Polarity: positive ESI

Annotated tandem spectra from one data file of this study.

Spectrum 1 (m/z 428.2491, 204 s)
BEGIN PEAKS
69.034 [52.7%] C4H5O+
85.029 [87.4%] C4H5O2+
87.044 [70.5%] C4H7O2+
97.028 [56.1%] C5H5O2+
115.039 [98.6%] C5H7O3+
133.050 [100.0%] C5H9O4+
145.050 [81.7%] C6H9O4+
END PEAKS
C18H38NO10+; most likely C18H34O10 as [M+NH4]+. No structure assigned. Class: Fatty Acyls. (p = 0.94)

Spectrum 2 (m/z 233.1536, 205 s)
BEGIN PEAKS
61.011 [15.4%]
62.019 [21.0%]
79.022 [6.6%]
81.070 [11.0%] C6H9+ (C9H12O2 lost)
117.070 [5.2%] C9H9+ (C6H12O2 lost)
131.086 [7.3%] C10H11+ (C5H10O2 lost)
145.101 [10.5%] C11H13+ (C4H8O2 lost)
150.951 [23.4%]
159.117 [100.0%] C12H15+ (C3H6O2 lost)
168.961 [19.9%]
187.133 [12.9%]
187.149 [21.9%] C14H19+ (CH2O2 lost)
209.965 [7.8%]
227.976 [5.3%]
233.153 [27.4%] C15H21O2+ (precursor)
END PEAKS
Composition C15H21O2+; not identified further. (p = 1.00).
Possible structures for C15H22O3 [M+H-H2O]+ (probability): 11-beta-H,13-dihydrosantamarine, CC1=CCC(O)C2(C)CCC3C(C)C(=O)OC3C12, p=0.11; 3alpha-Hydroxyartemisinic acid, CC1=CC2C(CC1O)C(C)=CCC2C(C)C(=O)O, p=0.03; none of these, p=0.86

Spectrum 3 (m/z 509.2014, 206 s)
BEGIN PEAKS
79.022 [12.9%]
81.034 [5.9%] C5H5O+
85.029 [5.4%] C4H5O2+
85.065 [4.4%] C5H9O+
95.049 [4.6%] C6H7O+
121.028 [100.0%] C7H5O2+
139.038 [23.4%] C7H7O3+
145.028 [18.2%] C9H5O2+
177.054 [64.8%] C10H9O3+
227.127 [9.7%] C12H19O4+
265.070 [7.3%]
283.080 [21.8%] C13H15O7+
339.106 [7.4%] C16H19O8+ (C9H14O3 lost)
END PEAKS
Composition C25H33O11+; not identified further. (p = 0.99)

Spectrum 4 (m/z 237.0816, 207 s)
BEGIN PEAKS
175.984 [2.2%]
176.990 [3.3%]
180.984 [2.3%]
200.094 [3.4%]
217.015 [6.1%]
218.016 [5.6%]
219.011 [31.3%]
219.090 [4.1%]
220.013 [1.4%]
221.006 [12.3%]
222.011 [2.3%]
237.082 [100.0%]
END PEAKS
Unknown.

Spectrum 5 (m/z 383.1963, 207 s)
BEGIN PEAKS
343.202 [31.1%]
344.205 [7.1%]
353.186 [100.0%] C21H25N2O3+ (CH2O lost)
354.189 [21.9%]
383.196 [47.0%] C22H27N2O4+ (precursor)
END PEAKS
C22H27N2O4+; most likely C22H26N2O4 as [M+H]+. No structure assigned. (p = 0.91).
Possible structures for C22H26N2O4 [M+H]+ (probability): Akuammine, CC=C1CN2CCC34c5cc(O)ccc5N(C)C35OCC4(C(=O)OC)C1CC25, p=0.49; none of these, p=0.51

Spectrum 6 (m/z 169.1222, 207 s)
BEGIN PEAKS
109.101 [100.0%] C8H13+ (C2H4O2 lost)
169.122 [5.2%] C10H17O2+ (precursor)
END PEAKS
Composition C10H17O2+; not identified further. (p = 1.00)

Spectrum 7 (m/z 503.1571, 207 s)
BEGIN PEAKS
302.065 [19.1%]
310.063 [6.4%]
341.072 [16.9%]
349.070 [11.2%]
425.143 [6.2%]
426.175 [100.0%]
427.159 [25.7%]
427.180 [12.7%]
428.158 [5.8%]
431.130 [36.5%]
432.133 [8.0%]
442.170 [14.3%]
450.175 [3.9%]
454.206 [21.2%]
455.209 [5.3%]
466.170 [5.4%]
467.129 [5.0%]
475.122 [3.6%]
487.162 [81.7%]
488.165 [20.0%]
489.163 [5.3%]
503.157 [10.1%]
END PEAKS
No annotation.

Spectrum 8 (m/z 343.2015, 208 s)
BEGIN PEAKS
84.081 [5.4%] C5H10N+
110.096 [7.0%] C7H12N+
124.112 [9.1%] C8H14N+
138.128 [6.1%] C9H16N+
174.091 [13.6%] C11H12NO+ (C9H15NO2 lost)
218.080 [7.5%]
226.122 [7.2%]
228.138 [17.6%] C15H18NO+ (C5H9NO2 lost)
256.169 [6.1%] C17H22NO+ (C3H5NO2 lost)
270.185 [3.4%] C18H24NO+ (C2H3NO2 lost)
272.128 [24.8%] C16H18NO3+ (C4H9N lost)
282.185 [7.3%] C19H24NO+ (CH3NO2 lost)
299.212 [8.0%] C19H27N2O+ (CO2 lost)
300.160 [11.7%] C18H22NO3+ (C2H5N lost)
326.173 [7.7%]
343.201 [100.0%] C20H27N2O3+ (precursor)
END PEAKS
Composition C20H27N2O3+; not identified further. (p = 1.00)

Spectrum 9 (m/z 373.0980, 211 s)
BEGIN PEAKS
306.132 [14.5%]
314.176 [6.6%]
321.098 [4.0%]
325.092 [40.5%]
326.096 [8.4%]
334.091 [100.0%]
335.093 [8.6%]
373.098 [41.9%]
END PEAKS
Not annotated.

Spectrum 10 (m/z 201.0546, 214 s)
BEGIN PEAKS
115.054 [100.0%] C9H7+ (C3H2O3 lost)
133.065 [36.3%]
155.975 [27.5%]
201.055 [29.8%] C12H9O3+ (precursor)
END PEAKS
Composition C12H9O3+; not identified further. (p = 0.93).
Possible structures for C12H8O3 [M+H]+ (probability): benzo[g][1,3]benzodioxole-4-carbaldehyde, O=Cc1cc2ccccc2c2c1OCO2, p=0.07; 2H-pyrano[3,4-c]chromen-5-one, O=c1oc2ccccc2c2c1=COCC=2, p=0.04; benzo[g][1,3]benzodioxole-6-carbaldehyde, O=Cc1cccc2c3c(ccc12)OCO3, p=0.04; none of these, p=0.85

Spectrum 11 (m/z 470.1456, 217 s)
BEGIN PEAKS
123.044 [38.9%] C7H7O2+
137.024 [37.3%] C7H5O3+
147.044 [17.2%] C9H7O2+
161.061 [6.1%]
163.039 [16.2%] C9H7O3+
165.056 [15.6%]
191.034 [100.0%] C10H7O4+
207.066 [9.8%] C11H11O4+
259.061 [7.5%]
271.061 [8.7%] C15H11O5+ (C9H13NO4 lost)
301.071 [63.2%] C16H13O6+ (C8H11NO3 lost)
313.071 [35.5%] C17H13O6+ (C7H11NO3 lost)
317.068 [13.2%] C19H11NO4+•
343.082 [26.1%] C18H15O7+ (C6H9NO2 lost)
411.110 [15.6%]
453.119 [72.8%] C24H21O9+ (NH3 lost)
END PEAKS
C24H24NO9+; most likely C24H20O9 as [M+NH4]+. No structure assigned. Class: Flavonoids. (p = 1.00).
Possible structures for C24H20O9 [M+NH4]+ (probability): Cinchonain-Ib, O=C1CC(c2ccc(O)c(O)c2)c2c(cc(O)c3c2OC(c2ccc(O)c(O)c2)C(O)C3)O1, p=0.45; cinchonain Id, O=C1CC(c2ccc(O)c(O)c2)c2c(O)cc3c(c2O1)CC(O)C(c1ccc(O)c(O)c1)O3, p=0.12; none of these, p=0.43

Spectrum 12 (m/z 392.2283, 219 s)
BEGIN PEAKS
69.034 [18.8%] C4H5O+
85.029 [18.7%] C4H5O2+
97.065 [24.6%] C6H9O+
127.039 [21.4%] C6H7O3+
135.117 [29.2%] C10H15+
153.127 [100.0%] C10H17O+
171.138 [49.6%] C10H19O2+
187.061 [17.7%] C8H11O5+
205.070 [26.8%] C8H13O6+ (C10H21NO2 lost)
END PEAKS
C18H34NO8+; most likely C18H30O8 as [M+NH4]+. No structure assigned. (p = 0.85)

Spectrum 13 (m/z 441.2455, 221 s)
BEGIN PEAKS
221.190 [80.9%] C15H25O+
222.193 [13.5%]
239.201 [34.2%] C15H27O2+
240.204 [6.8%]
268.116 [90.5%]
269.115 [7.2%]
307.123 [18.6%]
401.253 [13.0%] C21H37O7+ (HNaO lost)
419.263 [25.0%]
420.266 [5.2%]
436.291 [77.0%]
437.294 [16.4%]
441.246 [100.0%] C21H38NaO8+ (precursor)
END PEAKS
C21H38NaO8+; most likely C21H38O8 as [M+Na]+. No structure assigned. Another ion of the same compound would help confirm this. (p = 0.92)

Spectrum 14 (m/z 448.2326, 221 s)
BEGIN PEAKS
100.076 [25.5%] C5H10NO+
128.071 [100.0%] C6H10NO2+
402.229 [6.7%] C23H32NO5+ (CH2O2 lost)
448.234 [57.0%] C24H34NO7+ (precursor)
END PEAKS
Composition C24H34NO7+; not identified further. (p = 0.99)

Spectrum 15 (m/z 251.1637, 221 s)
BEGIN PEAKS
57.070 [32.7%] C4H9+ (C11H14O3 lost)
67.055 [18.4%] C5H7+ (C10H16O3 lost)
79.022 [18.9%]
85.065 [100.0%] C5H9O+ (C10H14O2 lost)
92.025 [21.2%] C6H4O+•
92.031 [18.6%]
93.070 [62.1%] C7H9+ (C8H14O3 lost)
105.070 [47.0%] C8H9+ (C7H14O3 lost)
107.086 [19.2%] C8H11+ (C7H12O3 lost)
131.085 [33.0%] C10H11+ (C5H12O3 lost)
205.158 [25.0%] C14H21O+ (CH2O2 lost)
233.153 [27.4%] C15H21O2+ (H2O lost)
251.164 [26.8%] C15H23O3+ (precursor)
END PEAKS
Composition C15H23O3+; not identified further. (p = 1.00)

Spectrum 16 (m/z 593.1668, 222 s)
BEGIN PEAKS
123.044 [49.6%] C7H7O2+
135.045 [6.6%] C8H7O2+
139.039 [87.9%] C7H7O3+
147.044 [10.5%] C9H7O2+
151.039 [100.0%] C8H7O3+
163.039 [8.0%] C9H7O3+
165.055 [13.9%] C9H9O3+
193.050 [9.2%] C10H9O4+
289.071 [48.8%] C15H13O6+
291.087 [19.2%] C15H15O6+
301.071 [17.0%] C16H13O6+
303.087 [51.2%] C16H15O6+
423.107 [7.4%] C23H19O8+ (C8H10O4 lost)
441.119 [61.8%] C23H21O9+ (C8H8O3 lost)
593.160 [8.2%] C31H29O12+ (precursor)
END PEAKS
C31H29O12+; most likely C31H28O12 as [M+H]+. No structure assigned. Class: Flavonoids. (p = 0.97).
Possible structures for C31H28O12 [M+H]+ (probability): 8,8'-Methylenebiscatechin, Oc1ccc(C2Oc3c(Cc4c(O)cc(O)c5c4OC(c4ccc(O)c(O)c4)C(O)C5)c(O)cc(O)c3CC2O)cc1O, p=0.10; Oc1ccc(C2Oc3cc(O)c(Cc4c(O)cc(O)c5c4OC(c4ccc(O)c(O)c4)C(O)C5)c(O)c3CC2O)cc1O, p=0.09; Oc1ccc(C2Oc3cc(O)c(Cc4c(O)cc5c(c4O)CC(O)C(c4ccc(O)c(O)c4)O5)c(O)c3CC2O)cc1O, p=0.08; none of these, p=0.73

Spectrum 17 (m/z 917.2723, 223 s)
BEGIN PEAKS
71.050 [6.5%] C4H7O+
85.029 [10.0%] C4H5O2+
147.044 [48.4%] C9H7O2+
165.055 [3.5%]
302.043 [4.5%]
309.098 [4.4%]
317.066 [100.0%] C16H13O7+
625.153 [4.0%]
END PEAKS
Composition C43H49O22+; not identified further. (p = 0.92)

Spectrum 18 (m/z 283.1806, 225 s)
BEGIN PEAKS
84.960 [14.8%]
92.029 [6.6%]
110.096 [100.0%] C7H12N+ (C11H11NO lost)
160.075 [10.5%] C10H10NO+ (C8H13N lost)
180.984 [14.6%]
181.987 [5.9%]
212.106 [5.5%] C14H14NO+ (C4H9N lost)
214.122 [21.3%] C14H16NO+ (C4H7N lost)
266.153 [5.6%]
283.180 [38.0%] C18H23N2O+ (precursor)
END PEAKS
Composition C18H23N2O+; not identified further. (p = 0.93)

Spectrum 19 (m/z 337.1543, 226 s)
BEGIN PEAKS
158.060 [13.5%] C10H8NO+ (C10H13NO2 lost)
186.054 [25.8%] C11H8NO2+ (C9H13NO lost)
337.154 [100.0%] C20H21N2O3+ (precursor)
END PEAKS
C20H21N2O3+; most likely C20H20N2O3 as [M+H]+. No structure assigned. (p = 0.97)

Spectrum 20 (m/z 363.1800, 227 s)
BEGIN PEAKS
163.039 [100.0%] C9H7O3+
164.042 [11.3%]
195.065 [97.8%] C10H11O4+ (C10H16O2 lost)
196.068 [10.8%]
251.127 [35.0%] C14H19O4+ (C6H8O2 lost)
252.131 [5.2%]
318.088 [15.5%]
319.087 [6.8%]
321.082 [4.9%]
331.104 [13.4%]
345.170 [16.4%] C20H25O5+ (H2O lost)
363.180 [43.7%] C20H27O6+ (precursor)
END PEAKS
Composition C20H27O6+; not identified further. (p = 0.99)
